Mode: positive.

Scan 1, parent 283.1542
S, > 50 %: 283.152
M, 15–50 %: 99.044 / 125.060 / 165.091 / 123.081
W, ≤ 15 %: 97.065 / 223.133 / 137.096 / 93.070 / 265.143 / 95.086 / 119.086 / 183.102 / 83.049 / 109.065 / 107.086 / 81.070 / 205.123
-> Unknown. RT = 190 s

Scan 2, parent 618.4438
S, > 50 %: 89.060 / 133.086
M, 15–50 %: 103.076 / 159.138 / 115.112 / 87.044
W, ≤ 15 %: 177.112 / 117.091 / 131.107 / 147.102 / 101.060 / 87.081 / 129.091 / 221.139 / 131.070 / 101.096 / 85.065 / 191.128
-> Likely formula C29H60O12 ([M+NH4]+, ion C29H64NO12+). Class: Organooxygen compounds. RT = 273 s.
Assigned peaks: 87.044 = C4H7O2+; 87.081 = C5H11O+; 89.060 = C4H9O2+; 101.060 = C5H9O2+; 103.076 = C5H11O2+; 115.112 = C7H15O+; 117.091 = C6H13O2+; 129.091 = C7H13O2+; 131.107 = C7H15O2+; 133.086 = C6H13O3+; 147.102 = C7H15O3+; 159.138 = C9H19O2+; 177.112 = C8H17O4+

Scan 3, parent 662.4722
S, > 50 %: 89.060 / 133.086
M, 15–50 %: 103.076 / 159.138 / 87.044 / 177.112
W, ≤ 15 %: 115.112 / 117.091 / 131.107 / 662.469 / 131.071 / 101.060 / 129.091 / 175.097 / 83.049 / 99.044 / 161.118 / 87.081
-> Likely formula C31H64O13 ([M+NH4]+, ion C31H68NO13+). Class: Organooxygen compounds. RT = 274 s.
Assigned peaks: 87.044 = C4H7O2+; 89.060 = C4H9O2+; 103.076 = C5H11O2+; 115.112 = C7H15O+; 117.091 = C6H13O2+; 131.071 = C6H11O3+; 131.107 = C7H15O2+; 133.086 = C6H13O3+; 159.138 = C9H19O2+; 177.112 = C8H17O4+; 662.469 = C31H68NO13+ precursor

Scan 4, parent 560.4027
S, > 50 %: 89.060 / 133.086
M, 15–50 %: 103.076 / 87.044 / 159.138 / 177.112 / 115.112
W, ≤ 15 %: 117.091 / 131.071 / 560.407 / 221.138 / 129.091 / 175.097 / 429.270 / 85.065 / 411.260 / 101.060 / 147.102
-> Likely formula C26H54O11 ([M+NH4]+, ion C26H58NO11+). RT = 258 s.
Assigned peaks: 87.044 = C4H7O2+; 89.060 = C4H9O2+; 103.076 = C5H11O2+; 115.112 = C7H15O+; 117.091 = C6H13O2+; 131.071 = C6H11O3+; 133.086 = C6H13O3+; 159.138 = C9H19O2+; 177.112 = C8H17O4+; 560.407 = C26H58NO11+ precursor

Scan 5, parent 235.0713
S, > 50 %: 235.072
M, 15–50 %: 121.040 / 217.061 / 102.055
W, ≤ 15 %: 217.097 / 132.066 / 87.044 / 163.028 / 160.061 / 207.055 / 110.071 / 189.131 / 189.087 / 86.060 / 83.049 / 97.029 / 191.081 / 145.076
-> Ion formula probably C11H11N2O4+. RT = 29 s.
Assigned peaks: 83.049 = C5H7O+ (loss of C6H4N2O3); 87.044 = C4H7O2+ (loss of C7H4N2O2); 97.029 = C5H5O2+ (loss of C6H6N2O2); 121.040 = C6H5N2O+ (loss of C5H6O3); 145.076 = C9H9N2+ (loss of C2H2O4); 191.081 = C10H11N2O2+ (loss of CO2); 217.061 = C11H9N2O3+ (loss of H2O); 235.072 = C11H11N2O4+ precursor

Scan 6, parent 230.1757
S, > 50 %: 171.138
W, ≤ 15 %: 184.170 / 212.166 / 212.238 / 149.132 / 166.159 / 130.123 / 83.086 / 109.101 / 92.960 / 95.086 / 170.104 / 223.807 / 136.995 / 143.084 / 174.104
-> Likely formula C12H23NO3 ([M+H]+, ion C12H24NO3+). RT = 225 s.
Assigned peaks: 130.123 = C7H16NO+ (loss of C5H8O2); 149.132 = C11H17+ (loss of CH7NO3); 166.159 = C11H20N+ (loss of CH2O2 + H2O); 171.138 = C10H19O2+ (loss of C2H5NO); 184.170 = C11H22NO+ (loss of CH2O2)

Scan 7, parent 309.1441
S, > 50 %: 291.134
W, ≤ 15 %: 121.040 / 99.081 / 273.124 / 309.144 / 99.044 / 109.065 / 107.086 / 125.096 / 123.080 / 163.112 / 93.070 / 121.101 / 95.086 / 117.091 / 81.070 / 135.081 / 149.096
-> Likely formula C15H20N2O5 ([M+H]+, ion C15H21N2O5+). RT = 194 s.
Assigned peaks: 99.044 = C5H7O2+; 99.081 = C6H11O+; 121.040 = C6H5N2O+ (loss of C9H16O4); 273.124 = C15H17N2O3+ (loss of 2 H2O); 291.134 = C15H19N2O4+ (loss of H2O); 309.144 = C15H21N2O5+ precursor

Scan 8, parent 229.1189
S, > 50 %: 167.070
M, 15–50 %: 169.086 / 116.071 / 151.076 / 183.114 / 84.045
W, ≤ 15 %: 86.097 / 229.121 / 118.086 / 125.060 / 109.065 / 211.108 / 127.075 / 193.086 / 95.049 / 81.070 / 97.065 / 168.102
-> Likely formula C10H16N2O4 ([M+H]+, ion C10H17N2O4+). RT = 44 s.
Assigned peaks: 81.070 = C6H9+ (loss of C4H8N2O4); 84.045 = C4H6NO+ (loss of C6H11NO3); 86.097 = C5H12N+ (loss of C5H5NO4); 95.049 = C6H7O+ (loss of C4H10N2O3); 97.065 = C6H9O+ (loss of C4H8N2O3); 109.065 = C7H9O+ (loss of C3H8N2O3); 116.071 = C5H10NO2+ (loss of C5H7NO2); 118.086 = C5H12NO2+ (loss of C5H5NO2); 125.060 = C7H9O2+ (loss of C3H8N2O2); 127.075 = C7H11O2+ (loss of C3H6N2O2); 151.076 = C9H11O2+ (loss of CH6N2O2); 167.070 = C9H11O3+ (loss of CH6N2O); 168.102 = C9H14NO2+ (loss of CH3NO2); 169.086 = C9H13O3+ (loss of CH4N2O); 183.114 = C9H15N2O2+ (loss of CH2O2); 211.108 = C10H15N2O3+ (loss of H2O); 229.121 = C10H17N2O4+ precursor

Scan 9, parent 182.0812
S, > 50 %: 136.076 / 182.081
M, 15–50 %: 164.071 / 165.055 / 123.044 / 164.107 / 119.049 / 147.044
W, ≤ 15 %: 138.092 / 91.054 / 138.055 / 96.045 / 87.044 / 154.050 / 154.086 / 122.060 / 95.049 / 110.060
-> Ion formula C9H12NO3+; adduct and structure open. RT = 29 s.
Assigned peaks: 87.044 = C4H7O2+ (loss of C5H5NO); 91.054 = C7H7+ (loss of C2H5NO3); 96.045 = C5H6NO+ (loss of C4H6O2); 119.049 = C8H7O+ (loss of CH5NO2); 122.060 = C7H8NO+ (loss of C2H4O2); 123.044 = C7H7O2+ (loss of C2H5NO); 136.076 = C8H10NO+ (loss of CH2O2); 138.055 = C7H8NO2+ (loss of C2H4O); 138.092 = C8H12NO+ (loss of CO2); 147.044 = C9H7O2+ (loss of H2O + NH3); 154.050 = C7H8NO3+ (loss of C2H4); 154.086 = C8H12NO2+ (loss of CO); 164.071 = C9H10NO2+ (loss of H2O); 165.055 = C9H9O3+ (loss of NH3); 182.081 = C9H12NO3+ precursor

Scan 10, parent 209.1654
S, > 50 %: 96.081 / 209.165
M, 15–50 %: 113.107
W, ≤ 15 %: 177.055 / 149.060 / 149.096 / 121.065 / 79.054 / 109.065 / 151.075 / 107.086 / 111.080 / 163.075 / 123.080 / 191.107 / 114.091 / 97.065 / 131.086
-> Ion formula C12H21N2O+; adduct and structure open. RT = 48 s.
Possible structures for C12H20N2O [M+H]+ (probability): 1-(3,4,5,6-tetrahydro-2H-azepin-7-yl)azepan-2-one, O=C1CCCCCN1C1=NCCCCC1: 0.12; none of these: 0.88
Assigned peaks: 79.054 = C6H7+ (loss of C6H14N2O); 96.081 = C6H10N+ (loss of C6H11NO); 109.065 = C7H9O+ (loss of C5H12N2); 113.107 = C6H13N2+ (loss of C6H8O); 121.065 = C8H9O+ (loss of C4H12N2); 149.096 = C10H13O+ (loss of C2H8N2); 209.165 = C12H21N2O+ precursor

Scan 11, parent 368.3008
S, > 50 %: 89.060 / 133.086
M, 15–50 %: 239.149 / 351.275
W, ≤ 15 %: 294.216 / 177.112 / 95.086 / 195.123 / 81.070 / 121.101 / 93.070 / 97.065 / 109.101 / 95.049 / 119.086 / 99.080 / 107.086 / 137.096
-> Likely formula C18H38O6 ([M+NH4]+, ion C18H42NO6+). RT = 308 s.
Possible structures for C18H38O6 [M+NH4]+ (probability): 3,6,9,12,15-Pentaoxatricosan-1-ol, CCCCCCCCOCCOCCOCCOCCOCCO: 0.36; none of these: 0.64
Assigned peaks: 81.070 = C6H9+; 89.060 = C4H9O2+; 93.070 = C7H9+; 95.086 = C7H11+; 97.065 = C6H9O+; 121.101 = C9H13+; 133.086 = C6H13O3+; 177.112 = C8H17O4+ (loss of C10H25NO2); 195.123 = C8H19O5+ (loss of C10H23NO); 239.149 = C10H23O6+ (loss of C8H19N); 351.275 = C18H39O6+ (loss of NH3)

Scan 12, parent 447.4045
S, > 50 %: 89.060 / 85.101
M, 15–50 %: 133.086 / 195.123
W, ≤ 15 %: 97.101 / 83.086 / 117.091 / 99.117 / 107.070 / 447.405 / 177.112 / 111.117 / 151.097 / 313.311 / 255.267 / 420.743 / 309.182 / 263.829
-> Ion formula C26H55O5+; adduct and structure open. RT = 508 s.
Assigned peaks: 83.086 = C6H11+; 85.101 = C6H13+; 97.101 = C7H13+; 99.117 = C7H15+; 107.070 = C4H11O3+; 111.117 = C8H15+; 117.091 = C6H13O2+; 151.097 = C6H15O4+; 195.123 = C8H19O5+; 447.405 = C26H55O5+ precursor

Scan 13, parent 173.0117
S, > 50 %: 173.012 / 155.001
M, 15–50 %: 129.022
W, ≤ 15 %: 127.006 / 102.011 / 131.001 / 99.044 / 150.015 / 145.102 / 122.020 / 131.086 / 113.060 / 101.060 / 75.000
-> Likely formula C6H5ClN2O2 ([M+H]+, ion C6H6ClN2O2+). RT = 92 s.
Possible structures for C6H5ClN2O2 [M+H]+ (probability): O=C(O)C=Cc1nc[nH]c1Cl (in silico): 0.10; none of these: 0.90
Assigned peaks: 102.011 = C4H5ClN+ (loss of C2HNO2); 127.006 = C5H4ClN2+ (loss of CH2O2); 129.022 = C5H6ClN2+ (loss of CO2); 131.001 = C4H4ClN2O+ (loss of C2H2O); 155.001 = C6H4ClN2O+ (loss of H2O); 173.012 = C6H6ClN2O2+ precursor

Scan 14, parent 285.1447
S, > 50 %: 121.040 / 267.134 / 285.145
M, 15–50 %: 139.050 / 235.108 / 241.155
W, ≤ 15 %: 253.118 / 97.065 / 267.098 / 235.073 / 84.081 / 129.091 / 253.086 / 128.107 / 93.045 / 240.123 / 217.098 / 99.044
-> Ion formula C13H21N2O5+; adduct and structure open. RT = 31 s.
Assigned peaks: 84.081 = C5H10N+; 97.065 = C6H9O+ (loss of C7H12N2O4); 121.040 = C6H5N2O+ (loss of C7H16O4); 129.091 = C7H13O2+ (loss of C6H8N2O3); 139.050 = C6H7N2O2+ (loss of C7H14O3); 235.108 = C12H15N2O3+ (loss of CH6O2); 241.155 = C12H21N2O3+ (loss of CO2); 253.118 = C12H17N2O4+ (loss of CH4O); 267.134 = C13H19N2O4+ (loss of H2O); 285.145 = C13H21N2O5+ precursor

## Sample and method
Organism listed for the study: Homo sapiens
Mass spectrometer: Q Exactive
Study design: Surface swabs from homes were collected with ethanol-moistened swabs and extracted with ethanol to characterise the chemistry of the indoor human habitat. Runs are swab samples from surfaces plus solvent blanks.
Extract: ethanol
Material: surface swab
Setting: house
Dataset: Homechem LCMS data
MassIVE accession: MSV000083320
